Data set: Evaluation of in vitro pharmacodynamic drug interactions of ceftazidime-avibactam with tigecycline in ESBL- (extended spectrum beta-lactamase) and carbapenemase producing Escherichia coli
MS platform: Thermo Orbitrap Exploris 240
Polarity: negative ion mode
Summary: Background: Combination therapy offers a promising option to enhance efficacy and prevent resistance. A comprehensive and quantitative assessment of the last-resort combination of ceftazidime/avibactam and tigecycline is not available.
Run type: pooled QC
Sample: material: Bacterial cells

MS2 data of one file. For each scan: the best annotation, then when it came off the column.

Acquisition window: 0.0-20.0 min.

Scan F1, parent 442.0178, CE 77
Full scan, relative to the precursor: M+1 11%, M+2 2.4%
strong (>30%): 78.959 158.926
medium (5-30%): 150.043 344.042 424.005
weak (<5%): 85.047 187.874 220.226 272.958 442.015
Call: [M-H]-, C10H15N5O11P2, Nc1nc(=O)c2ncn(C3OC(COP(=O)(O)OP(=O)(O)O)C(O)C3O)c2[nH]1, Guanosine diphosphate [level 2]. tR 14.6 min.
Peak formulas, by exact mass: 442.015: precursor; 150.043: C5H4N5O-; 78.959: O3P- metaphosphate

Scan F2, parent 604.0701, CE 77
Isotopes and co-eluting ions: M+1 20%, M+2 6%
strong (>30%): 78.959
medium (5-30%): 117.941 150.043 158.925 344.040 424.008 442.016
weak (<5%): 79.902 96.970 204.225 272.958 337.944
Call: Level 2: Guanosine diphosphate mannose | C16H25N5O16P2 | [M-H]- | N=c1nc(O)c2ncn(C3OC(COP(=O)(O)OP(=O)(O)OC4OC(CO)C(O)C(O)C4O)C(O)C3O)c2[nH]1 Regioisomers cannot be ruled out by MS2. tR 14.2 min.
Peak formulas, by exact mass: 150.043: C5H4N5O-; 78.959: O3P-

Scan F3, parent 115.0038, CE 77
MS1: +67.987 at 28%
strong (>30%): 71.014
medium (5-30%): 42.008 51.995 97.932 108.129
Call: Likely formula C4H4O4 ([M-H]-, ion C4H3O4-). tR 13.9 min.
Structure candidates for C4H4O4 [M-H]-, most likely first: Fumaric acid, O=C(O)C=CC(=O)O: 0.48; 2-oxooxetane-3-carboxylic acid, O=C(O)C1COC1=O: 0.10; 2-methyl-3-oxooxirane-2-carboxylic acid, CC1(C(=O)O)OC1=O: 0.06; not listed: 0.36
Peak formulas, by exact mass: 71.014: C3H3O2-; 51.995: C3O-•

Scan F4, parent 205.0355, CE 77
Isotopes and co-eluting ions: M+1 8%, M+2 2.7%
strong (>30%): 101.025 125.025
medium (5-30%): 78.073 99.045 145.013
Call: Ion formula C7H9O7-; adduct and structure open. Likely class: Carboxylic acids and derivatives. tR 14.6 min.
Peak formulas, by exact mass: 125.025: C6H5O3-; 101.025: C4H5O3-; 99.045: C5H7O2-

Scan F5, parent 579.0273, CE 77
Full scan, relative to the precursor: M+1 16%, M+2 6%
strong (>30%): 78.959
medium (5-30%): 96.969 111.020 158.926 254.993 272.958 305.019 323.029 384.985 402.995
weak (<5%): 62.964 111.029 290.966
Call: C15H22N2O18P2, seen as [M-H]-. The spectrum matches Uridine 5'-diphosphoglucuronic acid, O=C(O)C1OC(OP(=O)(O)OP(=O)(O)OCC2OC(n3ccc(O)nc3=O)C(O)C2O)C(O)C(O)C1O (MSI level 2). Stereochemistry is not determined. Class: Nucleosides, nucleotides, and analogues / Pyrimidine nucleotides. tR 14.8 min.
Peak formulas, by exact mass: 402.995: C9H13N2O12P2-; 323.029: C9H12N2O9P-; 290.966: C7H4N2O9P-; 111.020: C4H3N2O2-; 96.969: H2O4P-; 78.959: O3P-

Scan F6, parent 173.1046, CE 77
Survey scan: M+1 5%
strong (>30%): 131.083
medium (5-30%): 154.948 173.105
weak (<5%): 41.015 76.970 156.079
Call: Ion formula C6H13N4O2-; adduct and structure open. Likely class: Carboxylic acids and derivatives. tR 14.3 min.
Peak formulas, by exact mass: 173.105: precursor; 131.083: C5H11N2O2-

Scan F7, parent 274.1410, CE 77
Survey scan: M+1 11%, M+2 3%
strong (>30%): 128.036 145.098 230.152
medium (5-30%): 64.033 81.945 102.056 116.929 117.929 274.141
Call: Ion formula C11H20N3O5-; adduct and structure open. Likely class: Carboxylic acids and derivatives. tR 13.9 min.
Peak formulas, by exact mass: 274.141: precursor; 230.152: C10H20N3O3-; 145.098: C6H13N2O2-; 128.036: C5H6NO3-; 102.056: C4H8NO2-; 64.033: C5H4-•

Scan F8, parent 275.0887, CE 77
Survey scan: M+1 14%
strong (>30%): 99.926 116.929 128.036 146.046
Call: Ion formula C10H15N2O7-; adduct and structure open. tR 14.1 min.
Peak formulas, by exact mass: 146.046: C5H8NO4-; 128.036: C5H6NO3-

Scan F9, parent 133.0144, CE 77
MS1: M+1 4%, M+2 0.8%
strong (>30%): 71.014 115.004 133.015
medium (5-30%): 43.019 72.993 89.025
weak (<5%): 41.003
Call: C4H6O5, seen as [M-H]-. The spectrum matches Malic acid, O=C(O)CC(O)C(=O)O (MSI level 2). tR 14.0 min.
Peak formulas, by exact mass: 133.015: precursor; 115.004: C4H3O4-; 89.025: C3H5O3-; 72.993: C2HO3-; 71.014: C3H3O2-; 43.019: C2H3O-; 41.003: C2HO-

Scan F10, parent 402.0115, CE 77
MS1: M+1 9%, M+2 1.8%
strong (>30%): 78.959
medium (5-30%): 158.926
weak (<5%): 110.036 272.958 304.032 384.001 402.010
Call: Neutral formula C9H15N3O11P2 ([M-H]-); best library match Cytidine 5'-diphosphate, SMILES N=c1ccn(C2OC(COP(=O)(O)OP(=O)(O)O)C(O)C2O)c(O)n1. tR 14.1 min.
Peak formulas, by exact mass: 402.010: precursor; 272.958: C5H7O9P2-; 110.036: C4H4N3O-; 78.959: O3P- metaphosphate

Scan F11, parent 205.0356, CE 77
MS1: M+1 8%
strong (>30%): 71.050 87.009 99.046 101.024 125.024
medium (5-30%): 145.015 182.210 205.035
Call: Level 2: 2-methylcitrate | C7H10O7 | [M-H]- | C(=O)(O)C(O)(CC(=O)O)C(C)C(=O)O. Compound class: Organic acids and derivatives / Carboxylic acids and derivatives. tR 14.0 min.
Peak formulas, by exact mass: 205.035: precursor; 125.024: C6H5O3-; 101.024: C4H5O3-; 99.046: C5H7O2-; 87.009: C3H3O3-; 71.050: C4H7O-

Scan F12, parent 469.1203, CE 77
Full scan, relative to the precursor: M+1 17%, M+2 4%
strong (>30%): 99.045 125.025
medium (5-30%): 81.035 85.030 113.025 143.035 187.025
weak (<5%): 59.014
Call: Ion formula probably C17H25O15-. tR 14.0 min.
Peak formulas, by exact mass: 187.025: C7H7O6-; 143.035: C6H7O4-; 125.025: C6H5O3-; 113.025: C5H5O3-; 99.045: C5H7O2-; 85.030: C4H5O2-; 81.035: C5H5O-
